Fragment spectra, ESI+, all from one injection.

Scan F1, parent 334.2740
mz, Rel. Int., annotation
105.0702, 4, C8H9+
316.2632, 37, C21H34NO+ (H2O lost)
334.2723, 100, C21H36NO2+ (precursor)
Call: Composition C21H36NO2+; not identified further. (p = 0.99). Eluted at 309 s.

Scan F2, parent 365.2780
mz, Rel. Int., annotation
69.0450, 28, C3H5N2+
126.0525, 53, C4H9NNaO2+
193.8560, 4, 
240.2316, 34, C15H30NO+ (C4H8NNaO2 lost)
251.0610, 4, 
262.2137, 42, C15H29NNaO+ (C4H9NO2 lost)
301.1326, 13, 
307.2712, 54, C17H36N2NaO+ (C2H2O2 lost)
319.1422, 23, 
365.2777, 100, C19H38N2NaO3+ (precursor)
Call: Lauramidopropyl betaine, CCCCCCCCCCCC(=O)NCCC[N+](C)(C)CC(=O)[O-] or a close isomer (C19H38N2O3, [M+Na]+). Class: Carboxylic acids and derivatives. (p = 0.90). Eluted at 293 s.
Structure candidates for C19H38N2O3 [M+Na]+, most likely first: Lauramidopropyl betaine, CCCCCCCCCCCC(=O)NCCC[N+](C)(C)CC(=O)[O-] 90%; other 10%

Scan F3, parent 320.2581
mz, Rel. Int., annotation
99.0003, 3, 
185.1361, 4, 
194.8421, 4, 
302.2473, 40, C20H32NO+ (H2O lost)
320.2575, 100, C20H34NO2+ (precursor)
Call: Composition C20H34NO2+; not identified further. (p = 0.99). Eluted at 289 s.
Structure candidates for C20H33NO2 [M+H]+, most likely first: CC(O)C1CCC2C3CCC4NC(=O)CCC4(C)C3CCC12C 7%; CC12CCCC1C1CCC3CC(=O)NC(CO)CC3(C)C1CC2 3%; other 90%

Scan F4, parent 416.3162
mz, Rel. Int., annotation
76.0395, 100, C2H6NO2+
81.0699, 7, C6H9+
95.0856, 18, C7H11+
107.0856, 20, C8H11+
109.1012, 8, C8H13+
135.1167, 10, C10H15+
147.1168, 8, C11H15+
323.2732, 24, C24H35+ (C2H7NO3 lost)
341.2830, 20, C24H37O+ (C2H5NO2 lost)
416.3156, 31, C26H42NO3+ (precursor)
Call: Composition C26H42NO3+; not identified further. Class: Steroids and steroid derivatives. (p = 1.00). Eluted at 292 s.

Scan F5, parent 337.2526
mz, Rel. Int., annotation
105.0697, 5, C8H9+
183.1172, 5, C14H15+ (C10H18O lost)
199.1475, 5, C15H19+ (C9H14O lost)
209.1323, 100, C16H17+ (C8H16O lost)
210.1361, 5, 
223.1481, 6, C17H19+ (C7H14O lost)
227.1435, 38, C16H19O+ (C8H14 lost)
319.2416, 53, C24H31+ (H2O lost)
337.2536, 67, C24H33O+ (precursor)
Call: Tentative composition C24H33O+. (p = 0.84). Eluted at 296 s.

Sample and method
Organism or sample type: Homo sapiens
MS platform: Q Exactive
This injection: extract: methanol-water (4:1); clinical group: sleep deprivation; sampling clock time: 5:20; material: blood plasma; time: Visit2; method: C18 positive mode Q Exactive
Study: ONR Primary - Human-Plasma
Tags: GNPS, metabolomics, sleep, humans
